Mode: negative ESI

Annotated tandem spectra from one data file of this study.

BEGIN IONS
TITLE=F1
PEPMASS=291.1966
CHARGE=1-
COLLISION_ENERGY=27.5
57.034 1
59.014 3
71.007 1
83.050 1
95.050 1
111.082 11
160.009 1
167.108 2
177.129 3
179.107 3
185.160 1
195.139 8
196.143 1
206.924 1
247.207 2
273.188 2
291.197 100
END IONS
Ion formula C18H27O3-; adduct and structure open. Estimated probability 1.00.
Peak assignments: 57.034 C3H5O-; 59.014 C2H3O2-; 83.050 C5H7O-; 95.050 C6H7O-; 111.082 C7H11O-; 167.108 C10H15O2-; 177.129 C12H17O-; 179.107 C11H15O2-; 195.139 C12H19O2- loss of C6H8O; 247.207 C17H27O- loss of CO2; 291.197 C18H27O3- precursor

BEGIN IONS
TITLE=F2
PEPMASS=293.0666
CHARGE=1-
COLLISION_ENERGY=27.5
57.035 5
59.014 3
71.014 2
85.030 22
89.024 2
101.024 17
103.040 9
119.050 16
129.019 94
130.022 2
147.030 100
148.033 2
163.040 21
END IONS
Ion formula C14H13O7-; adduct and structure open. Estimated probability 1.00.
Peak assignments: 57.035 C3H5O-; 85.030 C4H5O2-; 101.024 C4H5O3-; 103.040 C4H7O3-; 119.050 C8H7O-; 129.019 C5H5O4-; 147.030 C5H7O5-; 163.040 C9H7O3-

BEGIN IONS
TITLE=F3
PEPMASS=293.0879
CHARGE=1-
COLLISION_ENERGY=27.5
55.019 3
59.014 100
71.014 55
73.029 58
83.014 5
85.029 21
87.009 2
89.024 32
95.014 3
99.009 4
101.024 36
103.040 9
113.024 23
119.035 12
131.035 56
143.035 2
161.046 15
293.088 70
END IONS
Likely formula C11H18O9 ([M-H]-, ion C11H17O9-). Estimated probability 0.89.
Peak assignments: 59.014 C2H3O2-; 71.014 C3H3O2-; 73.029 C3H5O2-; 83.014 C4H3O2-; 85.029 C4H5O2-; 89.024 C3H5O3-; 101.024 C4H5O3-; 103.040 C4H7O3-; 113.024 C5H5O3-; 119.035 C4H7O4-; 131.035 C5H7O4-; 161.046 C6H9O5-; 293.088 C11H17O9- precursor

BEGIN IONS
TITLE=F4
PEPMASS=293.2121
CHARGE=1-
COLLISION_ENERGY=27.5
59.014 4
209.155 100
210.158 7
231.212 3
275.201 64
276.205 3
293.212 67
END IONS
Ion formula C18H29O3-; adduct and structure open. Class: Fatty Acyls. Estimated probability 1.00.
Peak assignments: 209.155 C13H21O2- loss of C5H8O; 275.201 C18H27O2- loss of H2O; 293.212 C18H29O3- precursor

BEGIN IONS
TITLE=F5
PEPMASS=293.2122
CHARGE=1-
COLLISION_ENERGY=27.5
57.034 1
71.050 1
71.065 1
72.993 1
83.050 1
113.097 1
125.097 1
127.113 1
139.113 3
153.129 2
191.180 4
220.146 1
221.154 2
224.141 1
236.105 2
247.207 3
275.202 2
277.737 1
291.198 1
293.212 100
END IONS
Ion formula C18H29O3-; adduct and structure open. Class: Fatty Acyls. Estimated probability 1.00.
Peak assignments: 57.034 C3H5O-; 71.050 C4H7O-; 72.993 C2HO3-; 83.050 C5H7O-; 113.097 C7H13O-; 125.097 C8H13O-; 127.113 C8H15O-; 139.113 C9H15O-; 153.129 C10H17O-; 191.180 C14H23-; 221.154 C14H21O2- loss of C4H8O; 247.207 C17H27O- loss of CH2O2; 275.202 C18H27O2- loss of H2O; 293.212 C18H29O3- precursor

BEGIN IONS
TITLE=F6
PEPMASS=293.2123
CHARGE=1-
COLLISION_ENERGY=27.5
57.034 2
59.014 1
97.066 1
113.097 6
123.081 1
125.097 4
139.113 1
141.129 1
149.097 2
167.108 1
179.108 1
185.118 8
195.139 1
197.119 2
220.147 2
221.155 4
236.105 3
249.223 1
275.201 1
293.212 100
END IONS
Ion formula C18H29O3-; adduct and structure open. Estimated probability 1.00.
Peak assignments: 57.034 C3H5O-; 59.014 C2H3O2-; 97.066 C6H9O-; 113.097 C7H13O-; 123.081 C8H11O-; 125.097 C8H13O-; 139.113 C9H15O-; 141.129 C9H17O-; 149.097 C10H13O-; 167.108 C10H15O2-; 179.108 C11H15O2-; 185.118 C10H17O3-; 195.139 C12H19O2- loss of C6H10O; 197.119 C11H17O3- loss of C7H12; 220.147 C14H20O2-•; 221.155 C14H21O2- loss of C4H8O; 249.223 C17H29O- loss of CO2; 293.212 C18H29O3- precursor

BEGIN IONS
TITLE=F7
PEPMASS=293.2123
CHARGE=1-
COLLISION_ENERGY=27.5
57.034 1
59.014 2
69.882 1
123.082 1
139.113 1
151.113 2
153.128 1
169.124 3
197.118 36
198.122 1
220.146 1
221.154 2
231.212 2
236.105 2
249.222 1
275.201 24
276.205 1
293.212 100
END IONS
Ion formula C18H29O3-; adduct and structure open. Estimated probability 1.00.
Peak assignments: 59.014 C2H3O2-; 151.113 C10H15O-; 169.124 C10H17O2-; 197.118 C11H17O3- loss of C7H12; 231.212 C17H27- loss of CH2O3; 275.201 C18H27O2- loss of H2O; 293.212 C18H29O3- precursor

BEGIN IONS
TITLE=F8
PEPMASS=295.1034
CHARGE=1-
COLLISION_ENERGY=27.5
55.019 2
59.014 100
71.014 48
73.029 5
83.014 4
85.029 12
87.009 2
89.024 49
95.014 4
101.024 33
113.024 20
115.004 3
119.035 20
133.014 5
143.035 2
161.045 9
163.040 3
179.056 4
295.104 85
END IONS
Likely formula C11H20O9 ([M-H]-, ion C11H19O9-). Estimated probability 0.99.
Peak assignments: 59.014 C2H3O2-; 71.014 C3H3O2-; 73.029 C3H5O2-; 83.014 C4H3O2-; 85.029 C4H5O2-; 89.024 C3H5O3-; 95.014 C5H3O2-; 101.024 C4H5O3-; 113.024 C5H5O3-; 119.035 C4H7O4-; 133.014 C4H5O5-; 161.045 C6H9O5-; 295.104 C11H19O9- precursor

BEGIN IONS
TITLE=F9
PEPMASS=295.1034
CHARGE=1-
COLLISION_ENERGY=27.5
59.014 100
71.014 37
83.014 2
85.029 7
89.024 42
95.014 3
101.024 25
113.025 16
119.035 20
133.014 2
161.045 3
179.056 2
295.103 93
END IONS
Likely formula C11H20O9 ([M-H]-, ion C11H19O9-). Estimated probability 0.99.
Peak assignments: 59.014 C2H3O2-; 71.014 C3H3O2-; 85.029 C4H5O2-; 89.024 C3H5O3-; 101.024 C4H5O3-; 113.025 C5H5O3-; 119.035 C4H7O4-; 295.103 C11H19O9- precursor

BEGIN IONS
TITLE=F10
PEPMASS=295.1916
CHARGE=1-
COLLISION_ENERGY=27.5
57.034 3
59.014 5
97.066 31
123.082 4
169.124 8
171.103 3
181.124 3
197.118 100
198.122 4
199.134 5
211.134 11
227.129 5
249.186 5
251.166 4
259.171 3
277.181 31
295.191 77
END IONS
Ion formula C17H27O4-; adduct and structure open. Estimated probability 0.99.
Peak assignments: 59.014 C2H3O2-; 97.066 C6H9O-; 169.124 C10H17O2-; 197.118 C11H17O3- loss of C6H10O; 199.134 C11H19O3- loss of C6H8O; 211.134 C12H19O3- loss of C5H8O; 227.129 C12H19O4- loss of C5H8; 249.186 C16H25O2- loss of CH2O2; 251.166 C15H23O3- loss of C2H4O; 277.181 C17H25O3- loss of H2O; 295.191 C17H27O4- precursor

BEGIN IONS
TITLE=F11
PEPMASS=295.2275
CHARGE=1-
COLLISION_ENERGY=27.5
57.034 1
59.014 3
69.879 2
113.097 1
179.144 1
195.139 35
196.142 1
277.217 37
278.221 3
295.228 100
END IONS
Ion formula C18H31O3-; adduct and structure open. Estimated probability 1.00.
Peak assignments: 59.014 C2H3O2-; 195.139 C12H19O2-; 277.217 C18H29O2- loss of H2O; 295.228 C18H31O3- precursor

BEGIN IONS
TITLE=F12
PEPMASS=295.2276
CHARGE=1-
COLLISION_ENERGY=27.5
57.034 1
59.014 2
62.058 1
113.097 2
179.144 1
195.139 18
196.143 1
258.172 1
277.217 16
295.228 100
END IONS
Ion formula C18H31O3-; adduct and structure open. Estimated probability 1.00.
Peak assignments: 57.034 C3H5O-; 59.014 C2H3O2-; 113.097 C7H13O-; 195.139 C12H19O2-; 277.217 C18H29O2- loss of H2O; 295.228 C18H31O3- precursor

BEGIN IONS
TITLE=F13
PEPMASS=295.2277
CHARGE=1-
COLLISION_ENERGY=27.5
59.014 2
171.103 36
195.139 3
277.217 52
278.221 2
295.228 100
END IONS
Ion formula C18H31O3-; adduct and structure open. Estimated probability 1.00.
Peak assignments: 171.103 C9H15O3-; 195.139 C12H19O2-; 277.217 C18H29O2- loss of H2O; 295.228 C18H31O3- precursor

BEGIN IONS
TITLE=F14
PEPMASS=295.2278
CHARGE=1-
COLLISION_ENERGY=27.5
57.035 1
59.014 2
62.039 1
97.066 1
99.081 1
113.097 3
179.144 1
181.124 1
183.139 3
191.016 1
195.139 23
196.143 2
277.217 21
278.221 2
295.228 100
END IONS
Ion formula C18H31O3-; adduct and structure open. Estimated probability 1.00.
Peak assignments: 59.014 C2H3O2-; 113.097 C7H13O-; 179.144 C12H19O-; 181.124 C11H17O2-; 183.139 C11H19O2-; 195.139 C12H19O2-; 277.217 C18H29O2- loss of H2O; 295.228 C18H31O3- precursor

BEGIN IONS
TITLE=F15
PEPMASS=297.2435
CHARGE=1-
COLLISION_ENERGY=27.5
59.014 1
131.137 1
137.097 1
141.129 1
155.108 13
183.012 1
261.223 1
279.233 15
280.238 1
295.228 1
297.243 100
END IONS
Ion formula C18H33O3-; adduct and structure open. Estimated probability 1.00.
Peak assignments: 59.014 C2H3O2-; 137.097 C9H13O-; 141.129 C9H17O-; 155.108 C9H15O2-; 261.223 C18H29O- loss of 2 H2O; 279.233 C18H31O2- loss of H2O; 297.243 C18H33O3- precursor

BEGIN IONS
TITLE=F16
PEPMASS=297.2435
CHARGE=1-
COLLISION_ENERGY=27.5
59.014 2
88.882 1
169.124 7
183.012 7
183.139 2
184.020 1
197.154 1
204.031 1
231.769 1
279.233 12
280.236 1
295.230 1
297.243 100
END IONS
Ion formula C18H33O3-; adduct and structure open. Class: Fatty Acyls. Estimated probability 1.00.
Peak assignments: 59.014 C2H3O2-; 169.124 C10H17O2-; 183.139 C11H19O2-; 279.233 C18H31O2- loss of H2O; 297.243 C18H33O3- precursor

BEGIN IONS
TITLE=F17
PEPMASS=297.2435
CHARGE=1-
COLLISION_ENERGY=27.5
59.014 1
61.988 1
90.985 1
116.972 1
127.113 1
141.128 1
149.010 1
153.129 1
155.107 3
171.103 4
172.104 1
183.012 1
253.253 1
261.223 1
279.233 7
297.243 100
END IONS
Ion formula C18H33O3-; adduct and structure open. Estimated probability 1.00.
Peak assignments: 59.014 C2H3O2-; 127.113 C8H15O-; 141.128 C9H17O-; 153.129 C10H17O-; 155.107 C9H15O2-; 171.103 C9H15O3-; 261.223 C18H29O- loss of 2 H2O; 279.233 C18H31O2- loss of H2O; 297.243 C18H33O3- precursor

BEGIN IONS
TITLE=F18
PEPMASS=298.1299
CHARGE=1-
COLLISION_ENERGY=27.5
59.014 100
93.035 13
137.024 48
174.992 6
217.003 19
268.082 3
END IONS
Best ion formula, uncertain: C14H20NO6-. Estimated probability 0.86.
Peak assignments: 59.014 C2H3O2-; 93.035 C6H5O-; 137.024 C7H5O3-
